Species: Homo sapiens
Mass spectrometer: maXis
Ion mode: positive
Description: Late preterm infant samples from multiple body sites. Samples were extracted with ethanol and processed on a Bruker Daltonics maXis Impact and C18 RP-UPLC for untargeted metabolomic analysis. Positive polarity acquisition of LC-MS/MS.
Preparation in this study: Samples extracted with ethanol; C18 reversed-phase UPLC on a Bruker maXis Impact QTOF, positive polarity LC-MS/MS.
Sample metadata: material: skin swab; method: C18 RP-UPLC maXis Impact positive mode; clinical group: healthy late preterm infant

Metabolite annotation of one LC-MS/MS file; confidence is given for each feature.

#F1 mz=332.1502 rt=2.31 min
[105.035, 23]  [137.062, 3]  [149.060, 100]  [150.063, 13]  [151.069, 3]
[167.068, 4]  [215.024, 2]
[M+NH4]+ of C18H18O5: Diethylene glycol dibenzoate, O=C(OCCOCCOC(=O)c1ccccc1)c1ccccc1. Confidence 0.97.
Peak assignments: 105.035 C7H5O+ benzoyl | 149.060 C9H9O2+ (C9H13NO3 lost)
Chance of each structure for C18H18O5 [M+NH4]+: Diethylene glycol dibenzoate, O=C(OCCOCCOC(=O)c1ccccc1)c1ccccc1 97% | other 3%

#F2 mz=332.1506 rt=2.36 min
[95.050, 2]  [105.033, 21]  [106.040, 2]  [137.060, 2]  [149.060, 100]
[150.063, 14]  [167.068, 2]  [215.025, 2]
[M+NH4]+ of C18H18O5: Diethylene glycol dibenzoate, O=C(OCCOCCOC(=O)c1ccccc1)c1ccccc1. Confidence 0.97.
Peak assignments: 105.033 C7H5O+ benzoyl | 149.060 C9H9O2+ (C9H13NO3 lost)
Chance of each structure for C18H18O5 [M+NH4]+: Diethylene glycol dibenzoate, O=C(OCCOCCOC(=O)c1ccccc1)c1ccccc1 97% | other 3%

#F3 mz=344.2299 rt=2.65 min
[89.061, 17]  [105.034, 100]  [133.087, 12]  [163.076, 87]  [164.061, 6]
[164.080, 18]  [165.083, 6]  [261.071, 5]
[M+NH4]+ of C14H30O8: heptaethylene glycol, OCCOCCOCCOCCOCCOCCOCCO. Confidence 0.94.
Peak assignments: 89.061 C4H9O2+ | 105.034 C7H5O+ | 133.087 C6H13O3+ | 163.076 C10H11O2+ (C4H23NO6 lost)
Chance of each structure for C14H30O8 [M+NH4]+: heptaethylene glycol, OCCOCCOCCOCCOCCOCCOCCO 94% | other 6%

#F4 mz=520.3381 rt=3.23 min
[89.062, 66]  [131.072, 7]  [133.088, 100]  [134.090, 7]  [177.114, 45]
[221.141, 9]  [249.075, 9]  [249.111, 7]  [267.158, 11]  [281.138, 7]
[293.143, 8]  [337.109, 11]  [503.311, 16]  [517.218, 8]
The ion is C22H50NO12+. Confidence 0.97.
Peak assignments: 131.072 C6H11O3+ | 177.114 C8H17O4+ | 249.075 C13H13O5+ | 249.111 C14H17O4+ | 267.158 C15H23O4+ | 281.138 C15H21O5+ | 503.311 C22H47O12+ (NH3 lost)

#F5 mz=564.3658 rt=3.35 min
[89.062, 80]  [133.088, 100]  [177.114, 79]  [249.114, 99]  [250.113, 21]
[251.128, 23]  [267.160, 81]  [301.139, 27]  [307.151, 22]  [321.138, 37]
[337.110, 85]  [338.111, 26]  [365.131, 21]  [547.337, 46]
The ion is C24H54NO13+. Confidence 0.92.
Peak assignments: 133.088 C6H13O3+ | 249.114 C14H17O4+ | 251.128 C14H19O4+ | 267.160 C15H23O4+ | 365.131 C11H25O13+ (C13H29N lost) | 547.337 C24H51O13+ (NH3 lost)

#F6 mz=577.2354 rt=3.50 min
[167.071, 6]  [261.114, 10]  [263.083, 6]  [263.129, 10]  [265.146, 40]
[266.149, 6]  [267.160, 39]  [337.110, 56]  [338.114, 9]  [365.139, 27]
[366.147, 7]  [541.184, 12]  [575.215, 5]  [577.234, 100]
C32H34FN2O7+ fits the precursor and fragments; [M+H]+ of C32H33FN2O7. Structure not assigned.

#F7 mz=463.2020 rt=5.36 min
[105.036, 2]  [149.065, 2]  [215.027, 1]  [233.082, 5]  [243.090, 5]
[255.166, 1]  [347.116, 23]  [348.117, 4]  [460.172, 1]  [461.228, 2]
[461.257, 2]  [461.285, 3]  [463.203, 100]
Formula C23H23FN8O2 ([M+H]+), rings plus double bonds: 16. No structure assigned.
Peak assignments: 105.036 C4H6FO2+ | 463.203 C23H24FN8O2+ precursor

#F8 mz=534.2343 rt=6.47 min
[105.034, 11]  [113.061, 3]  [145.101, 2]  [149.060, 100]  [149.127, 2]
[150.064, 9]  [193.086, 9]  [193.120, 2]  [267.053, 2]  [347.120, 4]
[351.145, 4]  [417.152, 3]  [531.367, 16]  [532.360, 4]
Ion C27H36NO10+, likely [M+NH4]+ of C27H32O10; structure open. Confidence 0.91.
Peak assignments: 105.034 C7H5O+ | 149.060 C9H9O2+ | 193.086 C11H13O3+ | 351.145 C18H23O7+ (C9H13NO3 lost)
Chance of each structure for C27H32O10 [M+NH4]+: O=C(CCCC(=O)OCCOCCOC(=O)c1ccccc1)OCCOCCOC(=O)c1ccccc1 (in silico) 17% | CC(CC(=O)OCCOCCOC(=O)c1ccccc1)C(=O)OCCOCCOC(=O)c1ccccc1 (in silico) 3% | other 80%

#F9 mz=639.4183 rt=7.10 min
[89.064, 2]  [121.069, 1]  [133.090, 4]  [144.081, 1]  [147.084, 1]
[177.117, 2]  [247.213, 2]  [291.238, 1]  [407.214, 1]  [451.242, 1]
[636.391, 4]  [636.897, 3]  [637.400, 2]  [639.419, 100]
Unassigned.

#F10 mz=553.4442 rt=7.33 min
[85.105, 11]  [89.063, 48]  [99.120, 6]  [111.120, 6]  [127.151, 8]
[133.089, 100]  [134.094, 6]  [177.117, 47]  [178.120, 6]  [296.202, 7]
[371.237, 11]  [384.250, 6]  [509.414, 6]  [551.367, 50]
The ion is C28H61N2O8+. Another ion of the same compound would help confirm this. Confidence 0.92.
Peak assignments: 296.202 C20H26NO+ | 371.237 C15H35N2O8+ (C13H26 lost) | 509.414 C26H57N2O7+ (C2H4O lost)

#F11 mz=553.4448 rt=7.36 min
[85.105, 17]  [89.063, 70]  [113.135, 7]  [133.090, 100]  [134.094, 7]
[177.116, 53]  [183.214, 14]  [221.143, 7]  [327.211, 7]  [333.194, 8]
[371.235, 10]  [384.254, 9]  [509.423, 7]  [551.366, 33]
The ion is C28H61N2O8+. Another ion of the same compound would help confirm this. Confidence 0.93.
Peak assignments: 327.211 C13H31N2O7+ | 371.235 C15H35N2O8+ (C13H26 lost)
